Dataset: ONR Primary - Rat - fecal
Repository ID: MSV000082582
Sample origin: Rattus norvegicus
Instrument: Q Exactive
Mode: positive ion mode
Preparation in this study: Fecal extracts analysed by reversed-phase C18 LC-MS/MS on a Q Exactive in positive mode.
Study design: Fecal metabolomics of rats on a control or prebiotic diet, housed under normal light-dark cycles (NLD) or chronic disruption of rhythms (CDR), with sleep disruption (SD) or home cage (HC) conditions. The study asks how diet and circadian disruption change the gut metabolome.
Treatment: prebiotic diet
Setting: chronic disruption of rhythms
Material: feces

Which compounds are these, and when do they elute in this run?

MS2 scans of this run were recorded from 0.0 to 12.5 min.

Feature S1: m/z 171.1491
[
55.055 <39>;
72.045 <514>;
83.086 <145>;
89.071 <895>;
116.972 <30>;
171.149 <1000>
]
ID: Ion C9H19N2O+, likely [M+H]+ of C9H18N2O; structure open. Estimated probability 0.90. Observed at 606 s.
Ranked candidates for C9H18N2O [M+H]+: 3-Cyclohexyl-1,1-dimethylurea, CN(C)C(=O)NC1CCCCC1: 0.28; something else: 0.72
Assigned peaks: 171.149: C9H19N2O+ precursor; 89.071: C3H9N2O+ (C6H10 lost); 83.086: C6H11+ (C3H8N2O lost); 72.045: C3H6NO+ (C6H13N lost); 55.055: C4H7+

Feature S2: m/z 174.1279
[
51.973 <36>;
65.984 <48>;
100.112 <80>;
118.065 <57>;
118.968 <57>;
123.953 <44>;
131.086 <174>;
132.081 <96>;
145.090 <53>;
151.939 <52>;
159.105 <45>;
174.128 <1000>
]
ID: Ion C12H16N+, likely [M+H]+ of C12H15N; structure open. Estimated probability 0.96. Observed at 492 s.
Ranked candidates for C12H15N [M+H]+: 2,2,4-Trimethyl-1,2-dihydroquinoline, CC1=CC(C)(C)Nc2ccccc21: 0.47; 2-methyl-1,2,3,6,7,8-hexahydrocyclopenta[e]indole, CC1Cc2c(ccc3c2CCC3)N1: 0.19; CC1Cc2cccc3c2N1C(C)C3: 0.09; something else: 0.25
Assigned peaks: 174.128: C12H16N+ precursor; 159.105: C11H13N+•; 145.090: C10H11N+•; 132.081: C9H10N+ (C3H6 lost); 131.086: C10H11+ (C2H5N lost); 118.065: C8H8N+ (C4H8 lost)

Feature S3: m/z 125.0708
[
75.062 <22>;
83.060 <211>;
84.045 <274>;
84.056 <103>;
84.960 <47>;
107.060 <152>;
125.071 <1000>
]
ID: Ion formula C6H9N2O+; adduct and structure open. Estimated probability 1.00. Observed at 505 s.
Assigned peaks: 125.071: C6H9N2O+ precursor; 107.060: C6H7N2+ (H2O lost); 84.045: C4H6NO+ (C2H3N lost); 83.060: C4H7N2+ (C2H2O lost)

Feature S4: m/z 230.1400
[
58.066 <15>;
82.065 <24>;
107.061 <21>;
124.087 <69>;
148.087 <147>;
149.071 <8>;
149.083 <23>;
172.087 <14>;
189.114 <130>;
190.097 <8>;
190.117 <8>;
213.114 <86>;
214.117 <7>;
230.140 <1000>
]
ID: Ion formula C12H16N5+; adduct and structure open. Likely class: Diazines. Estimated probability 1.00. Observed at 707 s.
Assigned peaks: 230.140: C12H16N5+ precursor; 213.114: C12H13N4+ (NH3 lost); 189.114: C10H13N4+ (C2H3N lost); 172.087: C10H10N3+ (C2H6N2 lost); 149.083: C7H9N4+ (C5H7N lost); 148.087: C8H10N3+ (C4H6N2 lost); 124.087: C6H10N3+; 107.061: C6H7N2+; 82.065: C5H8N+; 58.066: C3H8N+

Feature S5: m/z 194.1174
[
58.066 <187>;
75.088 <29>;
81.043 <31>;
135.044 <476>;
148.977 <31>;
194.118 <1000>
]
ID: Ion C11H16NO2+, likely [M+H]+ of C11H15NO2; structure open. Estimated probability 0.90. Observed at 563 s.
Ranked candidates for C11H15NO2 [M+H]+: 1,3-Benzodioxolylbutanamine, CCC(N)Cc1ccc2c(c1)OCO2: 0.35; 3-[[ethyl(methyl)amino]methyl]benzoic acid, CCN(C)Cc1cccc(C(=O)O)c1: 0.05; something else: 0.60
Assigned peaks: 194.118: C11H16NO2+ precursor; 135.044: C8H7O2+ (C3H9N lost); 58.066: C3H8N+

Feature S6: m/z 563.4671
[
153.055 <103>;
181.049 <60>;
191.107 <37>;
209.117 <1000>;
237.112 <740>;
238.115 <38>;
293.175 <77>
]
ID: Ion formula C35H63O5+; adduct and structure open. Estimated probability 0.98. Observed at 622 s.
Assigned peaks: 293.175: C17H25O4+; 237.112: C13H17O4+; 209.117: C12H17O3+; 153.055: C8H9O3+

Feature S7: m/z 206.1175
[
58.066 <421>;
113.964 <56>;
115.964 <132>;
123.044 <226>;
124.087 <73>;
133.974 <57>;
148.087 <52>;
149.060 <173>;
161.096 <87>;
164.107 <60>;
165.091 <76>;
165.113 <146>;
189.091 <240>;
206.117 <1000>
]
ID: Ion formula C12H16NO2+; adduct and structure open. Estimated probability 0.99. Observed at 706 s.
Assigned peaks: 206.117: C12H16NO2+ precursor; 189.091: C12H13O2+ (NH3 lost); 165.091: C10H13O2+ (C2H3N lost); 164.107: C10H14NO+ (C2H2O lost); 161.096: C11H13O+ (CH3NO lost); 149.060: C9H9O2+ (C3H7N lost); 123.044: C7H7O2+ (C5H9N lost); 58.066: C3H8N+

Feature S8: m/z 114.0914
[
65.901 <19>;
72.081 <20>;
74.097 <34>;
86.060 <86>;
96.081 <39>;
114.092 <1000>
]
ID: Ion formula C6H12NO+; adduct and structure open. Estimated probability 0.99. Observed at 570 s.
Assigned peaks: 114.092: C6H12NO+ precursor; 96.081: C6H10N+ (H2O lost); 86.060: C4H8NO+ (C2H4 lost); 72.081: C4H10N+ (C2H2O lost)

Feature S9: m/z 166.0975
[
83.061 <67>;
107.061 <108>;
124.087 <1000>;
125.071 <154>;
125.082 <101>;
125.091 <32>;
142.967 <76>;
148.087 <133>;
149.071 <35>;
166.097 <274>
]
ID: Ion C8H12N3O+, likely [M+H]+ of C8H11N3O; structure open. Estimated probability 0.88. Observed at 705 s.
Ranked candidates for C8H11N3O [M+H]+: N-(2,5-dimethylpyrimidin-4-yl)acetamide, CC(=O)Nc1nc(C)ncc1C (in silico): 0.09; CC(=O)Nc1cnc(C)nc1C (in silico): 0.04; CC(=O)Nc1nc(C)cnc1C (in silico): 0.04; something else: 0.83
Assigned peaks: 166.097: C8H12N3O+ precursor; 148.087: C8H10N3+ (H2O lost); 125.071: C6H9N2O+ (C2H3N lost); 124.087: C6H10N3+ (C2H2O lost); 107.061: C6H7N2+ (C2H5NO lost); 83.061: C4H7N2+ (C4H5NO lost)

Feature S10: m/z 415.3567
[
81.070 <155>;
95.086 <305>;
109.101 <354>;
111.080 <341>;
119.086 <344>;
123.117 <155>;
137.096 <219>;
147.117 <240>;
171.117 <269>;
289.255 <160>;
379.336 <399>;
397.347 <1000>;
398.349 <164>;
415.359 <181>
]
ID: Ion C28H47O2+, likely [M+H]+ of C28H46O2; structure open. Likely class: Steroids and steroid derivatives. Estimated probability 0.88. Observed at 527 s.
Assigned peaks: 415.359: C28H47O2+ precursor; 397.347: C28H45O+ (H2O lost); 379.336: C28H43+ (2 H2O lost); 171.117: C13H15+; 147.117: C11H15+; 137.096: C9H13O+; 123.117: C9H15+; 119.086: C9H11+; 111.080: C7H11O+; 109.101: C8H13+; 95.086: C7H11+; 81.070: C6H9+

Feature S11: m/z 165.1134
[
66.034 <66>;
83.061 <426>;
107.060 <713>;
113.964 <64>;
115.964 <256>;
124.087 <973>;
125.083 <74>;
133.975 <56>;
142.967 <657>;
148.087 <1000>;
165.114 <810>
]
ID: Tentative composition C8H13N4+. Estimated probability 0.80. Observed at 529 s.
Assigned peaks: 165.114: C8H13N4+ precursor; 148.087: C8H10N3+ (NH3 lost); 125.083: C5H9N4+ (C3H4 lost); 124.087: C6H10N3+ (C2H3N lost); 107.060: C6H7N2+ (C2H6N2 lost); 83.061: C4H7N2+ (C4H6N2 lost); 66.034: C4H4N+ (C4H9N3 lost)

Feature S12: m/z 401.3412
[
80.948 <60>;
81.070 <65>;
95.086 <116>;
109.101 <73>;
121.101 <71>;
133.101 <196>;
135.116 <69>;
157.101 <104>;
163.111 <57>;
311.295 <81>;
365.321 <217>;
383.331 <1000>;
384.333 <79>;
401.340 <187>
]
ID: Ion formula C27H45O2+; adduct and structure open. Likely class: Steroids and steroid derivatives. Estimated probability 1.00. Observed at 503 s.
Assigned peaks: 401.340: C27H45O2+ precursor; 383.331: C27H43O+ (H2O lost); 365.321: C27H41+ (2 H2O lost); 311.295: C20H39O2+ (C7H6 lost); 163.111: C11H15O+; 157.101: C12H13+; 135.116: C10H15+; 133.101: C10H13+; 121.101: C9H13+; 109.101: C8H13+; 95.086: C7H11+; 81.070: C6H9+

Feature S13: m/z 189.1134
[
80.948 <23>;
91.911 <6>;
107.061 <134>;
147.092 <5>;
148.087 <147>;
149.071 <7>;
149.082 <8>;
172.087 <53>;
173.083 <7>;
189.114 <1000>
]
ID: Ion formula C10H13N4+; adduct and structure open. May be an in-source fragment. Estimated probability 0.99. Observed at 708 s.
Assigned peaks: 189.114: C10H13N4+ precursor; 173.083: C9H9N4+ (CH4 lost); 172.087: C10H10N3+ (NH3 lost); 149.082: C7H9N4+ (C3H4 lost); 148.087: C8H10N3+ (C2H3N lost); 107.061: C6H7N2+ (C4H6N2 lost)

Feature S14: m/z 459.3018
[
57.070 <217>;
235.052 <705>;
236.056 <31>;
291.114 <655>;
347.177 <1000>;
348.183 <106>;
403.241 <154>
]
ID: Ion C28H44O3P+, likely [M+H]+ of C28H43O3P; structure open. Likely class: Benzene and substituted derivatives. Estimated probability 0.90. Observed at 549 s.
Ranked candidates for C28H43O3P [M+H]+: bis(2,4-ditert-butylphenyl) hydrogen phosphite, CC(C)(C)c1ccc(OP(O)Oc2ccc(C(C)(C)C)cc2C(C)(C)C)c(C(C)(C)C)c1: 0.49; bis(3,5-ditert-butylphenyl) hydrogen phosphite, CC(C)(C)c1cc(OP(O)Oc2cc(C(C)(C)C)cc(C(C)(C)C)c2)cc(C(C)(C)C)c1: 0.03; bis(3,4-ditert-butylphenyl) hydrogen phosphite, CC(C)(C)c1ccc(OP(O)Oc2ccc(C(C)(C)C)c(C(C)(C)C)c2)cc1C(C)(C)C: 0.03; something else: 0.45
Assigned peaks: 403.241: C24H36O3P+ (C4H8 lost); 347.177: C20H28O3P+; 291.114: C16H20O3P+; 235.052: C12H12O3P+; 57.070: C4H9+

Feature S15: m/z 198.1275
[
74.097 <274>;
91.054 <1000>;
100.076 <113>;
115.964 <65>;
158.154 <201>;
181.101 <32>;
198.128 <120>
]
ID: Ion formula C14H16N+; adduct and structure open. Likely class: Benzene and substituted derivatives. Estimated probability 1.00. Observed at 671 s.
Assigned peaks: 198.128: C14H16N+ precursor; 91.054: C7H7+
